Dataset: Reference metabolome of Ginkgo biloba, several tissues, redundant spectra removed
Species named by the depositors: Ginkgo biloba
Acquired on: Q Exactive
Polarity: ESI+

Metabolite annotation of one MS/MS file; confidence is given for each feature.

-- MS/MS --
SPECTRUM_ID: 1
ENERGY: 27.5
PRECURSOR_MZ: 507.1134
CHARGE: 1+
(53.039 40) (C4H5+)
(69.034 146) (C4H5O+)
(81.034 197) (C5H5O+)
(85.029 79) (C4H5O2+)
(97.029 74) (C5H5O2+)
(109.029 114) (C6H5O2+)
(127.039 97) (C6H7O3+)
(137.023 38) (C7H5O3+)
(151.039 31)
(153.018 47) (C7H5O4+)
(187.060 82) (C8H11O5+)
(229.049 47) (C13H9O4+)
(303.050 1000) (C15H11O7+)
Result: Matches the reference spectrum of Quercetin-3-O-glucosyl-6''-acetate. Formula C23H22O13, ion [M+H]+, structure CC(=O)OCC1OC(Oc2c(-c3ccc(O)c(O)c3)oc3cc(O)cc(O)c3c2=O)C(O)C(O)C1O. No standard was run, so an isomer is possible. (Flavonoids)

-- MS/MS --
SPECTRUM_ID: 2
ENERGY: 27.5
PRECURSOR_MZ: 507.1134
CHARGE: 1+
(53.039 58) (C4H5+)
(69.034 153) (C4H5O+)
(81.034 267) (C5H5O+)
(85.029 106) (C4H5O2+)
(97.029 84) (C5H5O2+)
(99.044 49) (C5H7O2+)
(109.029 127) (C6H5O2+)
(127.039 75) (C6H7O3+)
(137.060 66)
(153.018 62) (C7H5O4+)
(187.060 115) (C8H11O5+)
(229.050 37) (C13H9O4+)
(303.050 1000) (C15H11O7+)
(304.054 37)
Result: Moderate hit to Quercetin-3-O-glucosyl-6''-acetate, CC(=O)OCC1OC(Oc2c(-c3ccc(O)c(O)c3)oc3cc(O)cc(O)c3c2=O)C(O)C(O)C1O; C23H22O13 as [M+H]+. The formula is firmer than the structure.

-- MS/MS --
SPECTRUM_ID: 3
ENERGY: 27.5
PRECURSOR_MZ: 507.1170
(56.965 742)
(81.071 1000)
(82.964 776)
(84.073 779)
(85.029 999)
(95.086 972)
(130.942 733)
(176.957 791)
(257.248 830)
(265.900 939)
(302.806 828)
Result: Unassigned.

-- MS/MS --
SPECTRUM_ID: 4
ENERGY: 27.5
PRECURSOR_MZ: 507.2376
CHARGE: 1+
(57.071 109) (C4H9+)
(85.065 40) (C5H9O+)
(133.065 36)
(151.075 32)
(161.060 1000) (C10H9O2+)
(217.122 90) (C14H17O2+)
(245.117 65) (C15H17O3+)
(261.111 32)
(263.128 54) (C15H19O4+)
(489.224 51)
Result: Ion formula probably C30H35O7+.

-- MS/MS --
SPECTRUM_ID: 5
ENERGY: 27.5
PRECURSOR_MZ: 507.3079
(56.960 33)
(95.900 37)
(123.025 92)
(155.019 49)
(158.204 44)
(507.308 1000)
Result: Unassigned.

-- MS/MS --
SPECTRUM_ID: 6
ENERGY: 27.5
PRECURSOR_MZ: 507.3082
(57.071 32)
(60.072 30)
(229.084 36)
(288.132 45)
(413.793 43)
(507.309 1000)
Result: No confident match or formula.

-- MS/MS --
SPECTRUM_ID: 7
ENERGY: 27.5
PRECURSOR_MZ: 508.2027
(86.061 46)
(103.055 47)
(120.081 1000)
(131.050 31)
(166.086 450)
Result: Not annotated.

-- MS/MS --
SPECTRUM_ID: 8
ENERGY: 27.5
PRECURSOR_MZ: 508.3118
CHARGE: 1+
(67.055 745) (C5H7+)
(69.071 363) (C5H9+)
(81.070 973) (C6H9+)
(83.086 332) (C6H11+)
(93.070 428) (C7H9+)
(95.086 828) (C7H11+)
(107.086 318) (C8H11+)
(109.102 399) (C8H13+)
(121.101 654) (C9H13+)
(135.117 419) (C10H15+)
(235.206 347) (C16H27O+)
(339.217 504)
(413.254 1000) (C22H37O7+ (loss of C2H9NO3))
(473.276 287) (C24H41O9+ (loss of H2O + NH3))
Result: C24H46NO10+; most likely C24H42O10 as [M+NH4]+. No structure assigned.

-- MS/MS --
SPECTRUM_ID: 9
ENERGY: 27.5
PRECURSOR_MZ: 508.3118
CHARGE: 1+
(67.055 745) (C5H7+)
(69.071 363) (C5H9+)
(81.070 973) (C6H9+)
(83.086 332) (C6H11+)
(93.070 428) (C7H9+)
(95.086 828) (C7H11+)
(107.086 318) (C8H11+)
(109.102 399) (C8H13+)
(121.101 654) (C9H13+)
(135.117 419) (C10H15+)
(235.206 347) (C16H27O+)
(339.217 504)
(413.254 1000) (C22H37O7+ (loss of C2H9NO3))
(473.276 287) (C24H41O9+ (loss of H2O + NH3))
Result: C24H46NO10+; most likely C24H42O10 as [M+NH4]+. No structure assigned.

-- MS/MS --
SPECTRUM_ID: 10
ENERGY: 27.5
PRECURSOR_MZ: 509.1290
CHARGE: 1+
(69.034 85) (C4H5O+)
(81.034 49) (C5H5O+)
(85.029 221) (C4H5O2+)
(97.029 84) (C5H5O2+)
(153.019 114) (C7H5O4+)
(153.055 61) (C8H9O3+)
(165.018 47) (C8H5O4+)
(258.052 71)
(286.047 56)
(287.055 85) (C15H11O6+)
(303.050 50) (C15H11O7+)
(331.045 58) (C16H11O8+)
(347.076 1000) (C17H15O8+)
(372.118 50)
Result: C23H25O13+; most likely C23H24O13 as [M+H]+. No structure assigned. Likely class: Flavonoids.
Ranked candidates for C23H24O13 [M+H]+: Syringetin-3-O-glucoside, COc1cc(-c2oc3cc(O)cc(O)c3c(=O)c2OC2OC(CO)C(O)C(O)C2O)cc(OC)c1O, p=30%; something else, p=70%

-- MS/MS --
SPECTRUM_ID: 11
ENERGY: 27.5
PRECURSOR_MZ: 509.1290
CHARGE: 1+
(69.034 71) (C4H5O+)
(85.029 173) (C4H5O2+)
(97.029 51) (C5H5O2+)
(139.039 67) (C7H7O3+)
(153.018 59) (C7H5O4+)
(153.054 71) (C8H9O3+)
(165.018 60) (C8H5O4+)
(258.053 73)
(286.047 39)
(287.054 93)
(315.049 39)
(331.044 52) (C16H11O8+)
(332.052 39)
(347.076 1000) (C17H15O8+)
Result: C23H25O13+; most likely C23H24O13 as [M+H]+. No structure assigned. Likely class: Flavonoids.
Ranked candidates for C23H24O13 [M+H]+: Syringetin-3-O-glucoside, COc1cc(-c2oc3cc(O)cc(O)c3c(=O)c2OC2OC(CO)C(O)C(O)C2O)cc(OC)c1O, p=30%; something else, p=70%

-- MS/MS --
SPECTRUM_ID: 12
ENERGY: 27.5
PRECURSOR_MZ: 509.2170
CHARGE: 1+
(91.055 211) (C7H7+)
(95.050 44) (C6H7O+)
(107.050 130) (C7H7O+)
(119.050 68) (C8H7O+)
(122.037 95)
(137.060 1000) (C8H9O2+)
(151.075 371) (C9H11O2+)
(213.092 50) (C14H13O2+)
(259.097 155) (C15H15O4+)
(355.153 48)
(367.151 208)
(473.197 100) (C29H29O6+ (loss of 2 H2O))
(491.205 98) (C29H31O7+ (loss of H2O))
(505.263 44)
Result: The ion is C29H33O8+.

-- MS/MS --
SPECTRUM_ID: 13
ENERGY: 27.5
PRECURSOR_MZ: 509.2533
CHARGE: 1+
(57.071 232) (C4H9+)
(85.065 116) (C5H9O+)
(105.070 107) (C8H9+)
(161.060 1000) (C10H9O2+)
(203.070 98) (C12H11O3+)
(217.122 72) (C14H17O2+)
(219.137 92)
(245.117 55) (C15H17O3+)
(246.125 54)
(247.133 78) (C15H19O3+)
(283.133 109) (C18H19O3+)
(367.190 82) (C23H27O4+)
(473.235 61)
(491.240 59)
Result: The ion is C30H37O7+.

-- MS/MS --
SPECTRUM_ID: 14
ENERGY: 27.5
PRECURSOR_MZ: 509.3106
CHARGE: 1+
(81.070 35)
(91.055 98) (C7H7+)
(95.086 33)
(117.055 34)
(119.049 261) (C8H7O+)
(147.044 1000) (C9H7O2+)
(221.081 42) (C12H13O4+)
(263.091 45) (C14H15O5+)
(327.252 73) (C19H35O4+)
Result: C28H45O8+; most likely C28H44O8 as [M+H]+. No structure assigned.

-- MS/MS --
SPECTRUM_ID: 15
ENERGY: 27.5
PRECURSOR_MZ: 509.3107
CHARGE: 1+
(81.070 46) (C6H9+)
(89.039 86) (C7H5+)
(95.086 37)
(117.034 197) (C8H5O+)
(145.028 345) (C9H5O2+)
(149.059 87) (C9H9O2+)
(158.060 58)
(177.054 1000) (C10H9O3+)
(186.055 205)
(279.231 39)
Result: C28H45O8+; most likely C28H44O8 as [M+H]+. No structure assigned.

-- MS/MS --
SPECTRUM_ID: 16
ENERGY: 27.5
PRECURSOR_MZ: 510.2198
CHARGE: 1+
(60.045 1000) (C2H6NO+)
(70.066 68) (C4H8N+)
(84.045 479) (C4H6NO+)
(102.056 61) (C4H8NO2+)
(105.066 656) (C3H9N2O2+)
(120.081 501) (C8H10N+)
(126.055 79) (C6H8NO2+)
(164.035 78) (C8H6NO3+)
(166.086 174) (C9H12NO2+)
(181.061 112) (C8H9N2O3+)
(216.098 465) (C8H14N3O4+)
(231.113 83) (C13H15N2O2+)
(277.118 251) (C14H17N2O4+)
(345.140 109)
Result: C22H32N5O9+; most likely C22H31N5O9 as [M+H]+. No structure assigned.
Ranked candidates for C22H31N5O9 [M+H]+: NC(=O)CCC(NC(=O)C(N)CO)C(=O)NC(CCC(=O)O)C(=O)NC(Cc1ccccc1)C(=O)O (in silico), p=15%; something else, p=85%

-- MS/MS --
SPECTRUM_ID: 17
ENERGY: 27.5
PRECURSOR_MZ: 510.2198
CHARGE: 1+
(60.045 1000) (C2H6NO+)
(70.066 68) (C4H8N+)
(84.045 479) (C4H6NO+)
(102.056 61) (C4H8NO2+)
(105.066 656) (C3H9N2O2+)
(120.081 501) (C8H10N+)
(126.055 79) (C6H8NO2+)
(164.035 78) (C8H6NO3+)
(166.086 174) (C9H12NO2+)
(181.061 112) (C8H9N2O3+)
(216.098 465) (C8H14N3O4+)
(231.113 83) (C13H15N2O2+)
(277.118 251) (C14H17N2O4+)
(345.140 109)
Result: C22H32N5O9+; most likely C22H31N5O9 as [M+H]+. No structure assigned.
Ranked candidates for C22H31N5O9 [M+H]+: NC(=O)CCC(NC(=O)C(N)CO)C(=O)NC(CCC(=O)O)C(=O)NC(Cc1ccccc1)C(=O)O (in silico), p=15%; something else, p=85%

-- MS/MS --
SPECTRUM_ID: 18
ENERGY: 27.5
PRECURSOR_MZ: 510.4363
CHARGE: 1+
(57.071 456) (C4H9+)
(69.071 60) (C5H9+)
(71.086 426) (C5H11+)
(73.065 68) (C4H9O+)
(83.086 69) (C6H11+)
(85.102 212) (C6H13+)
(89.060 1000)
(97.101 50) (C7H13+)
(130.086 221)
(133.086 505)
(177.112 184)
(283.176 114) (C12H27O7+)
(299.294 57)
(493.409 157) (C27H57O7+ (loss of NH3))
Result: The ion is C27H60NO7+. Likely class: Organooxygen compounds.

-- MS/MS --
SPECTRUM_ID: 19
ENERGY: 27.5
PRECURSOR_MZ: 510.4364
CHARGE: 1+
(53.995 35)
(57.071 337) (C4H9+)
(71.086 260) (C5H11+)
(85.102 180) (C6H13+)
(89.060 1000)
(130.086 351)
(133.086 765)
(148.909 52)
(177.112 248)
(283.175 522) (C12H27O7+)
(502.954 65)
Result: The ion is C27H60NO7+. Likely class: Organooxygen compounds.

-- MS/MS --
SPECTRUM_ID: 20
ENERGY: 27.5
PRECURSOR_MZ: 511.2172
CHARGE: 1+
(122.037 31)
(137.060 1000) (C8H9O2+)
(181.086 51) (C10H13O3+)
Result: Ion formula probably C25H35O11+.
Ranked candidates for C25H34O11 [M+H]+: COc1cc(CC(CO)Oc2ccc(CCCOC3OC(CO)C(O)C(O)C3O)cc2O)ccc1O, p=20%; something else, p=80%

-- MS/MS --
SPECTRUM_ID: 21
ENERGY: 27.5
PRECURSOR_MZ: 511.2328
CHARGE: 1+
(91.055 75) (C7H7+)
(119.049 42) (C8H7O+)
(122.036 99)
(131.049 53) (C9H7O+)
(137.060 1000) (C8H9O2+)
(151.075 223) (C9H11O2+)
(163.075 120) (C10H11O2+)
(165.070 44) (C13H9+)
(189.091 40) (C12H13O2+)
(227.107 39)
(255.102 39)
(285.112 76) (C17H17O4+)
(287.127 95) (C17H19O4+)
(351.160 44) (C22H23O4+)
Result: Ion formula probably C29H35O8+.

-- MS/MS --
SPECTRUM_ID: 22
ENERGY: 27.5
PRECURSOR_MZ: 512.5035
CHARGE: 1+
(57.071 364) (C4H9+)
(70.066 201)
(71.086 134) (C5H11+)
(85.101 80) (C6H13+)
(88.076 334)
(89.060 247)
(95.086 64) (C7H11+)
(102.092 176)
(130.086 61)
(133.086 164)
(256.264 551) (C16H34NO+)
(283.263 607) (C18H35O2+)
(327.201 101)
(512.503 1000) (precursor)
Result: The ion is C32H66NO3+.

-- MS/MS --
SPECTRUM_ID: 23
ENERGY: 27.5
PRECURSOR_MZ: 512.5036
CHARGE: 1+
(57.071 257) (C4H9+)
(70.066 247)
(71.086 127) (C5H11+)
(81.071 38) (C6H9+)
(83.086 42) (C6H11+)
(85.102 68) (C6H13+)
(88.076 294)
(102.092 184)
(228.233 38) (C14H30NO+)
(256.263 566) (C16H34NO+)
(274.276 52)
(283.263 525) (C18H35O2+)
(471.236 62)
(512.503 1000) (precursor)
Result: The ion is C32H66NO3+. Likely class: Fatty Acyls.

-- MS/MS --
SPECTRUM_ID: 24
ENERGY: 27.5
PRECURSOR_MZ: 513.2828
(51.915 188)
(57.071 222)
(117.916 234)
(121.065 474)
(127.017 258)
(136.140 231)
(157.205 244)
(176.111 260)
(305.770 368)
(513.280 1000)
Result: Not annotated.

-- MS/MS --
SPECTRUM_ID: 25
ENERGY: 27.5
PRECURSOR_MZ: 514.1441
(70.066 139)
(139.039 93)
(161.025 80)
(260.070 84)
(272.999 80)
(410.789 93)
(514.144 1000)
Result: Not annotated.

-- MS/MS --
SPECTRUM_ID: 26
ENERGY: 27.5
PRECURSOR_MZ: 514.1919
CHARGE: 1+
(137.023 212) (C7H5O3+)
(137.060 1000) (C8H9O2+)
(181.086 73) (C10H13O3+)
(317.102 112) (C17H17O6+)
Result: The ion is C23H32NO12+.

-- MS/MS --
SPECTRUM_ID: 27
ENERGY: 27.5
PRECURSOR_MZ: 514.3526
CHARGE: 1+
(67.055 523) (C5H7+)
(79.055 154) (C6H7+)
(81.070 504) (C6H9+)
(91.055 268) (C7H7+)
(93.070 304) (C7H9+)
(95.086 454) (C7H11+)
(107.086 159) (C8H11+)
(109.101 163) (C8H13+)
(119.049 293) (C8H7O+)
(119.086 130) (C9H11+)
(121.101 198) (C9H13+)
(147.044 1000) (C9H7O2+)
(315.268 301) (C22H35O+)
(333.279 296) (C22H37O2+)
Result: C31H48NO5+; most likely C31H44O5 as [M+NH4]+. No structure assigned.

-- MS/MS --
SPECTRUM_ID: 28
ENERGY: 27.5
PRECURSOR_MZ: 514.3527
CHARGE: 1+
(67.055 482) (C5H7+)
(69.071 134) (C5H9+)
(81.070 448) (C6H9+)
(91.055 233) (C7H7+)
(93.070 254) (C7H9+)
(95.086 379) (C7H11+)
(105.070 145) (C8H9+)
(107.086 145) (C8H11+)
(109.102 162) (C8H13+)
(119.049 247) (C8H7O+)
(121.101 156) (C9H13+)
(147.044 1000) (C9H7O2+)
(315.268 285) (C22H35O+)
(333.279 280) (C22H37O2+)
Result: C31H48NO5+; most likely C31H44O5 as [M+NH4]+. No structure assigned.

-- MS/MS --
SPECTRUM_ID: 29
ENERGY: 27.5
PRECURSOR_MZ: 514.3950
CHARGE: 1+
(57.071 465) (C4H9+)
(69.070 78) (C5H9+)
(71.086 475) (C5H11+)
(85.102 289) (C6H13+)
(89.060 1000) (C4H9O2+)
(117.091 71) (C6H13O2+)
(130.087 254)
(131.086 79) (C10H11+)
(133.086 400) (C6H13O3+)
(147.081 70) (C10H11O+)
(177.113 247) (C8H17O4+)
(215.201 97) (C13H27O2+)
(259.227 78) (C15H31O3+)
(497.374 100)
Result: The ion is C25H56NO9+. Likely class: Organooxygen compounds.

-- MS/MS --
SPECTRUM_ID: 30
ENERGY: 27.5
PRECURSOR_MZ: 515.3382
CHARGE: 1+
(67.055 738) (C5H7+)
(79.055 503) (C6H7+)
(81.071 461) (C6H9+)
(91.055 406) (C7H7+)
(93.070 730) (C7H9+)
(95.050 263) (C6H7O+)
(95.086 337) (C7H11+)
(99.045 369) (C5H7O2+)
(107.086 845) (C8H11+)
(117.070 615) (C9H9+)
(121.101 265) (C9H13+)
(135.081 904) (C9H11O+)
(163.075 771) (C10H11O2+)
(199.096 1000) (C10H15O4+)
Result: The ion is C31H47O6+.

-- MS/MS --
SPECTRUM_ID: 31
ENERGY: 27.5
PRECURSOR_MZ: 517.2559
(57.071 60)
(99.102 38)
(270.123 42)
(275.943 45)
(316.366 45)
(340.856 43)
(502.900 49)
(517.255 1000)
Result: No confident match or formula.

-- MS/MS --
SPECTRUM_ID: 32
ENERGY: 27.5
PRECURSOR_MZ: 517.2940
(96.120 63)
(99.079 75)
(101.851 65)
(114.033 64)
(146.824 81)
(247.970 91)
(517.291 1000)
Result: No confident match or formula.

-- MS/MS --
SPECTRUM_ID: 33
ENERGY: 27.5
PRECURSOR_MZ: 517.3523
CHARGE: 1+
(67.055 633) (C5H7+)
(79.055 570) (C6H7+)
(81.071 1000) (C6H9+)
(91.055 617) (C7H7+)
(93.070 784) (C7H9+)
(95.086 418) (C7H11+)
(105.070 532) (C8H9+)
(107.086 473) (C8H11+)
(119.086 420) (C9H11+)
(121.102 604) (C9H13+)
(131.086 312) (C10H11+)
(147.117 338) (C11H15+)
(149.096 364) (C10H13O+)
(517.352 413) (precursor)
Result: The ion is C31H49O6+.
